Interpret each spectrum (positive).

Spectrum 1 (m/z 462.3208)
90.0547 (585) <C3H8NO2+>
147.1168 (117) <C11H15+>
159.1167 (130) <C12H15+>
172.0969 (160) <C8H14NO3+>
199.1480 (156) <C15H19+>
209.1323 (210) <C16H17+>
211.1476 (174) <C16H19+>
212.1273 (104) <C11H18NO3+>
213.1636 (459) <C16H21+>
223.1483 (106) <C17H19+>
225.1634 (146) <C17H21+>
227.1440 (197)
227.1788 (312) <C17H23+>
229.1586 (122) <C16H21O+>
293.2268 (93)
295.2405 (156) <C22H31+>
309.2559 (114)
319.2416 (644) <C24H31+>
337.2523 (1000) <C24H33O+>
355.2628 (139) <C24H35O2+>
426.2999 (224) <C27H40NO3+ loss of 2 H2O>
462.3195 (131) <precursor>
ID: Ion formula C27H44NO5+; adduct and structure open. Likely class: Steroids and steroid derivatives. Estimated probability 1.00. Observed at 14.1 min.

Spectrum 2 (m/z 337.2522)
187.1117 (16) <C13H15O+>
199.1478 (19) <C15H19+>
209.1323 (225) <C16H17+>
211.1480 (23) <C16H19+>
223.1479 (24) <C17H19+>
225.1634 (27) <C17H21+>
227.1429 (132) <C16H19O+>
227.1761 (19)
229.1583 (19) <C16H21O+>
237.1636 (22) <C18H21+>
239.1793 (16) <C18H23+ loss of C6H10O>
241.1582 (18) <C17H21O+ loss of C7H12>
243.1740 (14) <C17H23O+ loss of C7H10>
255.1744 (26) <C18H23O+ loss of C6H10>
263.1790 (16) <C20H23+ loss of C4H10O>
281.1899 (14) <C20H25O+ loss of C4H8>
293.2263 (28) <C22H29+ loss of C2H4O>
295.2052 (16) <C21H27O+ loss of C3H6>
309.2578 (17) <C23H33+ loss of CO>
319.2419 (250) <C24H31+ loss of H2O>
320.2453 (25)
337.2523 (1000) <precursor>
ID: Tentative composition C24H33O+. Estimated probability 0.84. May be an in-source fragment of scan 1. Observed at 14.1 min.

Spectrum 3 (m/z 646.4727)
59.0490 (213) <C3H7O+>
67.0536 (48) <C5H7+>
69.0692 (108) <C5H9+>
73.0642 (73) <C4H9O+>
81.0689 (70) <C6H9+>
83.0849 (151) <C6H11+>
87.0430 (78) <C4H7O2+>
89.0594 (1000) <C4H9O2+>
90.1213 (49)
95.0845 (141) <C7H11+>
97.1009 (454) <C7H13+>
101.9754 (46)
109.1004 (95) <C8H13+>
111.1159 (99) <C8H15+>
117.0905 (178) <C6H13O2+>
133.0856 (515) <C6H13O3+>
167.9702 (46)
170.1265 (62)
177.1115 (100) <C8H17O4+>
436.8105 (44)
442.4036 (45)
618.0457 (47)
ID: Likely formula C31H64O12 ([M+NH4]+, ion C31H68NO12+). Estimated probability 0.96. Observed at 14.2 min.
Possible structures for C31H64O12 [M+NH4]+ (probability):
- 0.04 OCCCCCCCCCCCOCCOCCOCCOCCOCCOCCOCCOCCOCCOCCO (in silico)
- 0.04 CCCCCCCCCC(O)COCCOCCOCCOCCOCCOCCOCCOCCOCCOCCO (in silico)
- 0.03 CCCCCCCCCCC(O)OCCOCCOCCOCCOCCOCCOCCOCCOCCOCCO (in silico)
- 0.89 something else

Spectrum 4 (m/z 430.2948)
76.0387 (190) <C2H6NO2+>
147.1151 (108)
157.0997 (115)
158.0807 (383) <C7H12NO3+>
159.1156 (136) <C12H15+>
161.1308 (116)
199.1477 (308) <C15H19+>
209.1323 (291) <C16H17+>
211.1464 (172)
213.1633 (453) <C16H21+>
225.1628 (143) <C17H21+>
227.1428 (361) <C16H19O+>
227.1789 (260) <C17H23+>
231.1717 (108)
237.1616 (100)
241.1945 (140) <C18H25+>
243.1717 (100)
293.2264 (112) <C22H29+>
295.2390 (148)
319.2413 (717) <C24H31+>
337.2526 (1000) <C24H33O+ loss of C2H7NO3>
412.2837 (683) <C26H38NO3+ loss of H2O>
ID: Ion formula C26H40NO4+; adduct and structure open. Estimated probability 1.00. Observed at 14.2 min.

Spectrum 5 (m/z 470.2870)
73.0645 (51) <C4H9O+>
87.0433 (9) <C4H7O2+>
98.0205 (10) <C2H5NNaO2+>
145.0858 (53) <C7H13O3+>
337.2512 (15) <C24H33O+>
369.1504 (11)
370.1561 (25)
395.2554 (140) <C24H36NaO3+ loss of C2H5NO2>
452.2770 (109) <C26H39NNaO4+ loss of H2O>
470.2876 (1000) <precursor>
ID: Ion formula C26H41NNaO5+; adduct and structure open. Another ion of the same compound would help confirm this. Estimated probability 0.98. Observed at 14.2 min.

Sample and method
Source given for the study: environmental samples
Acquired on: Q Exactive
Preparation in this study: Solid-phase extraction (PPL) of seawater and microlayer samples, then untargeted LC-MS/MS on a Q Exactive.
Sample metadata: extract: solid-phase extraction (PPL); setting: seaspray mesocosm; material: sea surface microlayer
Dataset: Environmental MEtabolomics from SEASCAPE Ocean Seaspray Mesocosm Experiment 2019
